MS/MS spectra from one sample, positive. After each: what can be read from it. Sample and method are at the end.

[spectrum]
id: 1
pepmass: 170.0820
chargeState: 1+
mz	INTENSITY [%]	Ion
128.071	100	C6H10NO2+ (loss of C2H2O)
128.951	75
111.044	49	C6H7O2+ (loss of C2H5NO)
110.060	34	C6H8NO+ (loss of C2H4O2)
170.081	30	precursor
101.042	25
130.967	23
146.961	23
168.138	18
148.977	17
83.050	16	C5H7O+ (loss of C3H5NO2)
89.072	15
152.071	13	C8H10NO2+ (loss of H2O)
130.008	12
125.060	11	C7H9O2+ (loss of CH3NO)
82.066	11	C5H8N+ (loss of C3H4O3)
168.066	11
100.076	10	C5H10NO+ (loss of C3H2O2)
137.023	10
141.055	10	C7H9O3+ (loss of CH3N)
168.102	10
109.065	9	C7H9O+ (loss of CH3NO2)
87.027	9
127.058	9
109.029	9	C6H5O2+ (loss of C2H7NO)
148.019	8
138.055	8	C7H8NO2+ (loss of CH4O)
128.019	8
Call: The ion is C8H12NO3+. RT = 2.1 min

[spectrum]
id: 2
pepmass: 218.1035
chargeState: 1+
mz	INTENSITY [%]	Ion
111.044	100	C6H7O2+
138.055	81	C7H8NO2+ (loss of C2H8O3)
170.081	80	C8H12NO3+ (loss of CH4O2)
128.071	79	C6H10NO2+ (loss of C3H6O3)
126.055	73	C6H8NO2+ (loss of C3H8O3)
155.070	64	C8H11O3+ (loss of CH5NO2)
173.081	50	C8H13O4+ (loss of CH3NO)
188.092	45	C8H14NO4+ (loss of CH2O)
99.045	34	C5H7O2+
84.045	34	C4H6NO+
168.066	32	C8H10NO3+ (loss of CH6O2)
140.071	27	C7H10NO2+ (loss of C2H6O3)
158.081	27	C7H12NO3+ (loss of C2H4O2)
144.066	24	C6H10NO3+ (loss of C3H6O2)
123.081	24	C8H11O+ (loss of CH5NO4)
216.138	23
72.081	23	C4H10N+
146.081	23	C6H12NO3+ (loss of C3H4O2)
98.060	22	C5H8NO+
83.050	22	C5H7O+
110.060	22	C6H8NO+
156.065	20	C7H10NO3+ (loss of C2H6O2)
200.092	19	C9H14NO4+ (loss of H2O)
112.076	19	C6H10NO+
60.045	19	C2H6NO+
216.103	19
186.076	18	C8H12NO4+ (loss of CH4O)
100.076	18	C5H10NO+
Call: The ion is C9H16NO5+. RT = 2.1 min

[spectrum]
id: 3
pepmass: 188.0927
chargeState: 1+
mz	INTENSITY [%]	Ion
128.071	100	C6H10NO2+ (loss of C2H4O2)
188.092	75	precursor
111.044	60	C6H7O2+ (loss of C2H7NO2)
126.055	57	C6H8NO2+ (loss of C2H6O2)
84.045	51	C4H6NO+
170.081	45	C8H12NO3+ (loss of H2O)
163.940	37
83.050	26	C5H7O+
69.034	25	C4H5O+
127.039	24	C6H7O3+ (loss of C2H7NO)
110.060	21	C6H8NO+ (loss of C2H6O3)
138.055	21	C7H8NO2+ (loss of CH6O2)
85.029	21	C4H5O2+
114.055	21	C5H8NO2+ (loss of C3H6O2)
186.113	21
144.066	20	C6H10NO3+ (loss of C2H4O)
98.061	19	C5H8NO+ (loss of C3H6O3)
97.029	19	C5H5O2+ (loss of C3H9NO2)
99.045	19	C5H7O2+ (loss of C3H7NO2)
129.055	19	C6H9O3+ (loss of C2H5NO)
128.951	18
149.024	18
96.045	17	C5H6NO+ (loss of C3H8O3)
156.066	17	C7H10NO3+ (loss of CH4O)
186.076	17
105.935	16
60.045	16	C2H6NO+
127.076	15	C7H11O2+ (loss of CH3NO2)
Call: The ion is C8H14NO4+. RT = 2.2 min

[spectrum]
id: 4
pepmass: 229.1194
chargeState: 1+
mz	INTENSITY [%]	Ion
169.097	100	C8H13N2O2+ (loss of C2H4O2)
110.060	84	C6H8NO+
211.108	67	C10H15N2O3+ (loss of H2O)
151.087	45	C8H11N2O+ (loss of C2H6O3)
152.071	42	C8H10NO2+ (loss of C2H7NO2)
229.119	38	precursor
127.087	33	C6H11N2O+
128.071	30	C6H10NO2+
82.066	25	C5H8N+
227.138	18
109.076	16	C6H9N2+
163.940	14
210.113	14
162.076	12	C6H12NO4+ (loss of C4H5N)
111.044	12	C6H7O2+
126.055	10	C6H8NO2+
150.091	10	C9H12NO+ (loss of CH5NO3)
170.081	9	C8H12NO3+ (loss of C2H5NO)
170.101	9
168.066	8	C8H10NO3+ (loss of C2H7NO)
83.050	8	C5H7O+
98.060	8	C5H8NO+
168.102	8	C9H14NO2+ (loss of CH3NO2)
70.066	7	C4H8N+
212.112	7
154.086	7	C8H12NO2+ (loss of C2H5NO2)
69.071	7	C5H9+
124.076	7	C7H10NO+
Call: The ion is C10H17N2O4+. RT = 2.2 min

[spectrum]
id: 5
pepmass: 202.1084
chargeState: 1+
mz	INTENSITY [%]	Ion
130.086	100	C6H12NO2+ (loss of C3H4O2)
99.044	86	C5H7O2+
202.108	66	precursor
111.044	63	C6H7O2+ (loss of C3H9NO2)
142.086	49	C7H12NO2+ (loss of C2H4O2)
125.060	45	C7H9O2+ (loss of C2H7NO2)
83.050	41	C5H7O+
126.055	37	C6H8NO2+ (loss of C3H8O2)
84.045	36	C4H6NO+
200.237	28
138.055	26	C7H8NO2+ (loss of C2H8O2)
60.045	24	C2H6NO+
97.065	24	C6H9O+
143.070	24	C7H11O3+ (loss of C2H5NO)
110.060	22	C6H8NO+ (loss of C3H8O3)
70.066	21	C4H8N+
128.071	20	C6H10NO2+ (loss of C3H6O2)
184.097	19	C9H14NO3+ (loss of H2O)
100.076	18	C5H10NO+
200.128	18
144.065	18	C6H10NO3+ (loss of C3H6O)
98.060	18	C5H8NO+
75.045	17	C3H7O2+
183.056	17
170.081	16	C8H12NO3+ (loss of CH4O)
124.076	16	C7H10NO+ (loss of C2H6O3)
152.071	16	C8H10NO2+ (loss of CH6O2)
140.070	16	C7H10NO2+ (loss of C2H6O2)
Call: The ion is C9H16NO4+. RT = 2.2 min

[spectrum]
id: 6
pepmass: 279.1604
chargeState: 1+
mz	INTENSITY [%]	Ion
149.023	100	C8H5O3+
277.153	12
277.118	10
150.027	7
263.103	7
261.123	7
263.139	6
262.106	6
234.112	4
235.107	4
248.113	4
261.087	4
111.044	4
234.076	4
232.096	4
260.128	4
99.045	4
262.070	3
83.050	3
190.086	3
57.071	3
218.081	3
260.090	3
218.117	3
205.086	3
216.102	3
219.113	3
85.029	3
Call: C16H23O4+; most likely C16H22O4 as [M+H]+. No structure assigned. RT = 2.2 min.
Structure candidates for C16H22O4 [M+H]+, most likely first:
Dibutyl phthalate, CCCCOC(=O)c1ccccc1C(=O)OCCCC, p=24%
Diisobutyl phthalate, CC(C)COC(=O)c1ccccc1C(=O)OCC(C)C, p=5%
Butyl isobutyl phthalate, CCCCOC(=O)c1ccccc1C(=O)OCC(C)C, p=3%
not listed, p=68%

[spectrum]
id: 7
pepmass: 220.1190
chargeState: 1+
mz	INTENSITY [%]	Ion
170.081	100	C8H12NO3+ (loss of CH6O2)
128.071	67	C6H10NO2+ (loss of C3H8O3)
218.118	50
111.044	35	C6H7O2+
188.092	28	C8H14NO4+ (loss of CH4O)
126.055	27	C6H8NO2+ (loss of C3H10O3)
132.102	24	C6H14NO2+ (loss of C3H4O3)
120.058	22	C8H8O+•
175.087	21
99.045	20	C5H7O2+
156.066	16	C7H10NO3+ (loss of C2H8O2)
202.123	13
138.055	12	C7H8NO2+ (loss of C2H10O3)
188.128	12
84.045	12	C4H6NO+
203.081	11
218.154	11
114.055	10	C5H8NO2+
110.060	10	C6H8NO+
83.050	10	C5H7O+
98.061	9	C5H8NO+
171.085	9
116.071	8	C5H10NO2+
60.045	8	C2H6NO+
160.076	8
174.128	7
175.076	7
152.071	7	C8H10NO2+ (loss of CH8O3)
Call: C9H18NO5+; most likely C9H17NO5 as [M+H]+. No structure assigned. RT = 2.2 min

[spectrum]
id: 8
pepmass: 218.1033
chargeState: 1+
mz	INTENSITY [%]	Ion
170.081	100	C8H12NO3+ (loss of CH4O2)
128.071	63	C6H10NO2+ (loss of C3H6O3)
111.044	45	C6H7O2+
126.055	38	C6H8NO2+ (loss of C3H8O3)
123.081	25	C8H11O+ (loss of CH5NO4)
188.092	22	C8H14NO4+ (loss of CH2O)
155.070	17	C8H11O3+ (loss of CH5NO2)
138.055	16	C7H8NO2+ (loss of C2H8O3)
84.045	16	C4H6NO+
132.102	15	C6H14NO2+ (loss of C3H2O3)
218.104	15	precursor
173.081	12	C8H13O4+ (loss of CH3NO)
83.050	11	C5H7O+
110.060	10	C6H8NO+
158.081	10	C7H12NO3+ (loss of C2H4O2)
120.058	10	C8H8O+•
98.061	10	C5H8NO+
216.139	8
168.066	8	C8H10NO3+ (loss of CH6O2)
60.045	7	C2H6NO+
202.123	7
87.045	7	C4H7O2+
69.034	7	C4H5O+
216.124	7
86.061	6	C4H8NO+
99.045	6	C5H7O2+
129.055	6	C6H9O3+ (loss of C3H7NO2)
200.092	6	C9H14NO4+ (loss of H2O)
Call: The ion is C9H16NO5+. RT = 2.2 min

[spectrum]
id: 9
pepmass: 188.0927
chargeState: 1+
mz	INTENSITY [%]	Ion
128.071	100	C6H10NO2+ (loss of C2H4O2)
170.081	55	C8H12NO3+ (loss of H2O)
111.044	45	C6H7O2+ (loss of C2H7NO2)
126.055	23	C6H8NO2+ (loss of C2H6O2)
84.045	14	C4H6NO+
188.092	13	precursor
110.060	11	C6H8NO+ (loss of C2H6O3)
83.050	10	C5H7O+
152.071	7	C8H10NO2+ (loss of 2 H2O)
82.066	6	C5H8N+
60.045	6	C2H6NO+
98.060	6	C5H8NO+ (loss of C3H6O3)
129.074	5
86.061	5	C4H8NO+
171.085	4
114.055	3
69.034	3
86.097	3
85.065	3
112.048	3
146.081	3
163.940	3
127.039	2
129.055	2
127.075	2
100.076	2
156.065	2
130.086	2
Call: The ion is C8H14NO4+. Likely class: Organooxygen compounds. RT = 2.3 min

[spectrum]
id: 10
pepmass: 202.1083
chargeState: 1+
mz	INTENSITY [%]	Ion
202.108	100	precursor
84.045	55	C4H6NO+
111.044	51	C6H7O2+ (loss of C3H9NO2)
126.055	50	C6H8NO2+ (loss of C3H8O2)
83.050	42	C5H7O+
200.238	36
138.055	36	C7H8NO2+ (loss of C2H8O2)
75.045	31	C3H7O2+
142.086	30	C7H12NO2+ (loss of C2H4O2)
113.060	27	C6H9O2+ (loss of C3H7NO2)
99.045	26	C5H7O2+
98.061	25	C5H8NO+
141.055	25	C7H9O3+ (loss of C2H7NO)
128.071	22	C6H10NO2+ (loss of C3H6O2)
60.045	21	C2H6NO+
125.060	21	C7H9O2+ (loss of C2H7NO2)
139.021	20
200.128	19
144.066	19	C6H10NO3+ (loss of C3H6O)
141.091	18	C8H13O2+ (loss of CH3NO2)
143.070	18	C7H11O3+ (loss of C2H5NO)
97.065	17	C6H9O+
110.060	17	C6H8NO+ (loss of C3H8O3)
142.050	16	C6H8NO3+ (loss of C3H8O)
114.092	16	C6H12NO+ (loss of C3H4O3)
184.097	16	C9H14NO3+ (loss of H2O)
170.081	15	C8H12NO3+ (loss of CH4O)
86.061	15	C4H8NO+
Call: The ion is C9H16NO4+. RT = 2.3 min

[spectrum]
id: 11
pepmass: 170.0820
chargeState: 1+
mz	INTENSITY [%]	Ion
128.071	100	C6H10NO2+ (loss of C2H2O)
111.044	51	C6H7O2+ (loss of C2H5NO)
170.081	22	precursor
128.951	20
110.060	17	C6H8NO+ (loss of C2H4O2)
83.050	17	C5H7O+ (loss of C3H5NO2)
84.045	9	C4H6NO+ (loss of C4H6O2)
82.066	8	C5H8N+ (loss of C3H4O3)
152.071	8	C8H10NO2+ (loss of H2O)
168.138	8
141.055	8	C7H9O3+ (loss of CH3N)
126.055	7	C6H8NO2+ (loss of C2H4O)
98.061	6	C5H8NO+ (loss of C3H4O2)
86.061	6	C4H8NO+ (loss of C4H4O2)
130.967	6
129.074	5
130.008	4
89.072	4
148.977	3
138.055	3
60.045	3
124.076	3
146.962	3
112.048	3
137.023	3
100.076	3
98.037	3
109.065	3
Call: The ion is C8H12NO3+. RT = 2.3 min

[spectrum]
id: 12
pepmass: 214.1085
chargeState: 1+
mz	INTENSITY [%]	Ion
214.108	100	precursor
168.102	62	C9H14NO2+ (loss of CH2O2)
123.081	58	C8H11O+ (loss of C2H5NO3)
122.097	26	C8H12N+ (loss of C2H4O4)
197.081	25	C10H13O4+ (loss of NH3)
151.076	18	C9H11O2+ (loss of CH5NO2)
212.165	17
182.118	17
196.097	15	C10H14NO3+ (loss of H2O)
154.086	14	C8H12NO2+ (loss of C2H4O2)
150.091	12	C9H12NO+ (loss of CH2O2 + H2O)
179.070	11	C10H11O3+ (loss of H2O + NH3)
95.086	11	C7H11+
126.055	10	C6H8NO2+ (loss of C4H8O2)
212.129	10
164.107	10
89.060	9	C4H9O2+
195.123	9
93.011	7
109.065	7	C7H9O+
111.044	7	C6H7O2+
86.097	7	C5H12N+
156.102	6	C8H14NO2+ (loss of C2H2O2)
80.050	6	C5H6N+
95.050	6	C6H7O+
155.070	6	C8H11O3+ (loss of C2H5NO)
70.066	6	C4H8N+
137.060	6	C8H9O2+ (loss of C2H7NO2)
Call: The ion is C10H16NO4+. RT = 2.3 min

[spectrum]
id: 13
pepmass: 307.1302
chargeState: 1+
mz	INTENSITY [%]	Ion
307.129	100	precursor
289.119	29	C15H17N2O4+ (loss of H2O)
305.149	14
291.134	13
291.098	10	C14H15N2O5+ (loss of CH4)
305.116	8
276.144	8
130.086	7	C6H12NO2+
261.124	7	C14H17N2O3+ (loss of CH2O2)
305.186	7
263.103	6	C13H15N2O4+ (loss of C2H4O)
263.138	6
262.106	5
138.055	5	C7H8NO2+
289.083	5
219.113	5	C12H15N2O2+ (loss of C3H4O3)
290.099	5
111.044	5	C6H7O2+
152.071	5	C8H10NO2+
247.108	4	C13H15N2O3+ (loss of C2H4O2)
99.044	4	C5H7O2+
246.112	4	C14H16NO3+ (loss of CH3NO2)
168.066	4	C8H10NO3+
126.055	4	C6H8NO2+
87.045	4	C4H7O2+
247.071	4	C12H11N2O4+ (loss of C3H8O)
110.060	4	C6H8NO+
245.129	4	C14H17N2O2+ (loss of CH2O3)
Call: The ion is C15H19N2O5+. RT = 2.3 min

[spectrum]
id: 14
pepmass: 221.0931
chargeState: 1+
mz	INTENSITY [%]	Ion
175.087	100	C10H11N2O+ (loss of CH2O2)
221.092	51	precursor
158.060	22	C10H8NO+ (loss of CH5NO2)
219.113	14
219.149	11
130.065	10	C9H8N+ (loss of C2H5NO3)
170.081	10
176.090	9
128.071	9	C6H10NO2+ (loss of C5H3NO)
203.081	9	C11H11N2O2+ (loss of H2O)
112.076	7	C6H10NO+
204.066	6	C11H10NO3+ (loss of NH3)
149.023	6	C8H5O3+ (loss of C3H8N2)
157.076	6	C10H9N2+ (loss of CH2O2 + H2O)
188.092	5
111.044	5	C6H7O2+
132.045	5	C8H6NO+ (loss of C3H7NO2)
142.032	4
126.055	4	C6H8NO2+ (loss of C5H5NO)
132.102	4
219.076	4
60.045	4
204.102	3
84.045	3
177.055	3
156.102	3
97.029	3
176.071	3
Call: The ion is C11H13N2O3+. RT = 2.4 min

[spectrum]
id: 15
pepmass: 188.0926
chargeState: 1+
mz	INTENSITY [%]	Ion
128.071	100	C6H10NO2+ (loss of C2H4O2)
188.092	70	precursor
111.044	68	C6H7O2+ (loss of C2H7NO2)
126.055	57	C6H8NO2+ (loss of C2H6O2)
170.081	55	C8H12NO3+ (loss of H2O)
127.039	48	C6H7O3+ (loss of C2H7NO)
130.086	46	C6H12NO2+ (loss of C2H2O2)
84.045	44	C4H6NO+
98.061	40	C5H8NO+ (loss of C3H6O3)
83.050	35	C5H7O+
85.065	34	C5H9O+
163.940	34
99.045	31	C5H7O2+ (loss of C3H7NO2)
127.076	30	C7H11O2+ (loss of CH3NO2)
85.029	24	C4H5O2+
69.034	24	C4H5O+
97.029	24	C5H5O2+ (loss of C3H9NO2)
110.060	22	C6H8NO+ (loss of C2H6O3)
144.066	21	C6H10NO3+ (loss of C2H4O)
138.055	20	C7H8NO2+ (loss of CH6O2)
112.076	20	C6H10NO+ (loss of C2H4O3)
60.045	20	C2H6NO+
149.023	19
159.081	19
158.081	19	C7H12NO3+ (loss of CH2O)
114.055	18	C5H8NO2+ (loss of C3H6O2)
186.076	18
186.222	17
Call: The ion is C8H14NO4+. Possibly formed in the source. RT = 2.4 min

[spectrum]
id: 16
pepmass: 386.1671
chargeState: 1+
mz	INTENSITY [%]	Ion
155.034	100	C7H7O4+
173.045	55	C7H9O5+
85.029	19	C4H5O2+
191.055	16	C7H11O6+
111.044	16	C6H7O2+
113.024	14	C5H5O3+
386.173	13
127.039	11	C6H7O3+
351.106	9
367.117	9
83.050	9	C5H7O+
156.037	9
368.096	8
159.029	8	C6H7O5+
87.045	8	C4H7O2+
99.044	8	C5H7O2+
333.097	8
353.085	8
350.085	8
129.055	7	C6H9O3+
141.018	7	C6H5O4+
131.034	7	C5H7O4+
368.135	6
384.201	6
305.101	6
110.060	6
145.050	6	C6H9O4+
70.066	6
Call: C14H28NO11+; most likely C14H24O11 as [M+NH4]+. No structure assigned. Likely class: Organooxygen compounds. RT = 2.4 min

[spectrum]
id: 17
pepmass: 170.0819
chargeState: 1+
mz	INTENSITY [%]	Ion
128.071	100	C6H10NO2+ (loss of C2H2O)
128.951	98
111.044	83	C6H7O2+ (loss of C2H5NO)
83.050	62	C5H7O+ (loss of C3H5NO2)
168.138	53
84.045	50	C4H6NO+ (loss of C4H6O2)
170.081	49	precursor
110.060	38	C6H8NO+ (loss of C2H4O2)
126.055	33	C6H8NO2+ (loss of C2H4O)
146.961	31
130.967	29
152.071	26	C8H10NO2+ (loss of H2O)
148.977	22
151.050	22
136.076	22
141.055	18	C7H9O3+ (loss of CH3N)
89.072	18
130.008	18
168.066	17
98.060	16	C5H8NO+ (loss of C3H4O2)
109.065	16	C7H9O+ (loss of CH3NO2)
82.066	16	C5H8N+ (loss of C3H4O3)
168.102	15
148.019	14
60.045	13	C2H6NO+
125.060	13	C7H9O2+ (loss of CH3NO)
137.024	12
72.045	12	C3H6NO+ (loss of C5H6O2)
Call: The ion is C8H12NO3+. RT = 2.4 min

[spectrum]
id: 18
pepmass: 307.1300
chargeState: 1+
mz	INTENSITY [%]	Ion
307.128	100	precursor
289.119	33	C15H17N2O4+ (loss of H2O)
305.150	15
291.098	9	C14H15N2O5+ (loss of CH4)
290.102	9	C15H16NO5+ (loss of NH3)
305.115	8
261.124	8	C14H17N2O3+ (loss of CH2O2)
305.185	8
291.134	7
262.106	7
263.103	7	C13H15N2O4+ (loss of C2H4O)
138.055	5	C7H8NO2+
246.112	5
276.144	5
290.120	5
126.055	5	C6H8NO2+
247.107	5	C13H15N2O3+ (loss of C2H4O2)
289.084	5
245.128	5	C14H17N2O2+ (loss of CH2O3)
244.096	4	C14H14NO3+ (loss of CH5NO2)
168.066	4	C8H10NO3+
289.155	4
263.139	4	C14H19N2O3+ (loss of CO2)
123.081	4	C8H11O+
124.076	4	C7H10NO+
229.097	4	C13H13N2O2+ (loss of C2H6O3)
110.060	4	C6H8NO+
189.091	4	C12H13O2+
Call: The ion is C15H19N2O5+. RT = 2.4 min

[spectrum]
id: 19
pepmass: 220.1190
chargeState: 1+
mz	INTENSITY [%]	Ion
170.081	100	C8H12NO3+ (loss of CH6O2)
128.071	37	C6H10NO2+ (loss of C3H8O3)
111.044	32	C6H7O2+
126.055	26	C6H8NO2+ (loss of C3H10O3)
175.087	24
188.092	22	C8H14NO4+ (loss of CH4O)
84.045	14	C4H6NO+
83.050	14	C5H7O+
218.118	14
218.108	11
60.045	9	C2H6NO+
110.060	9	C6H8NO+
152.071	8	C8H10NO2+ (loss of CH8O3)
218.154	8
86.061	7	C4H8NO+
98.061	6	C5H8NO+
203.082	6
171.085	6
82.066	5	C5H8N+
158.060	5
158.081	5	C7H12NO3+ (loss of C2H6O2)
182.081	4
140.071	3
174.091	3
160.076	3
130.065	3
202.087	3
203.118	3
Call: C9H18NO5+; most likely C9H17NO5 as [M+H]+. No structure assigned. Likely class: Organooxygen compounds. RT = 2.4 min

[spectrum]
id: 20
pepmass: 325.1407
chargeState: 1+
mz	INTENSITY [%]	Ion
325.139	100	precursor
307.129	35	C15H19N2O5+ (loss of H2O)
323.124	29
323.159	27
308.111	19
306.096	15
146.081	14	C6H12NO3+
280.118	13	C14H18NO5+ (loss of CH3NO)
289.119	12	C15H17N2O4+ (loss of 2 H2O)
279.134	12	C14H19N2O4+ (loss of CH2O2)
307.097	12
292.140	12
262.107	12
194.104	11	C7H16NO5+
116.071	10	C5H10NO2+
309.111	10
220.097	9	C12H14NO3+
84.045	9	C4H6NO+
323.204	9
263.139	9	C14H19N2O3+ (loss of CH2O3)
133.050	9	C5H9O4+
306.134	8
278.101	8
235.108	8	C12H15N2O3+ (loss of C3H6O3)
234.112	7	C13H16NO3+ (loss of C2H5NO3)
309.144	7
128.071	7	C6H10NO2+
164.071	7	C9H10NO2+
Call: The ion is C15H21N2O6+. RT = 2.5 min

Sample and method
Listed for the study as a whole: Synechococcus, environmental samples
Mass spectrometer: Q Exactive HF-X
Preparation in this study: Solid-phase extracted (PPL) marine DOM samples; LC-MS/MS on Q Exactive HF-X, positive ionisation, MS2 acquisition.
Method: positive mode, MS2, Q Exactive HF-X
Project: DOM Interlab-LCMS 2021 - lab 18
Keywords: DOM, Interlab LCMS
Accession: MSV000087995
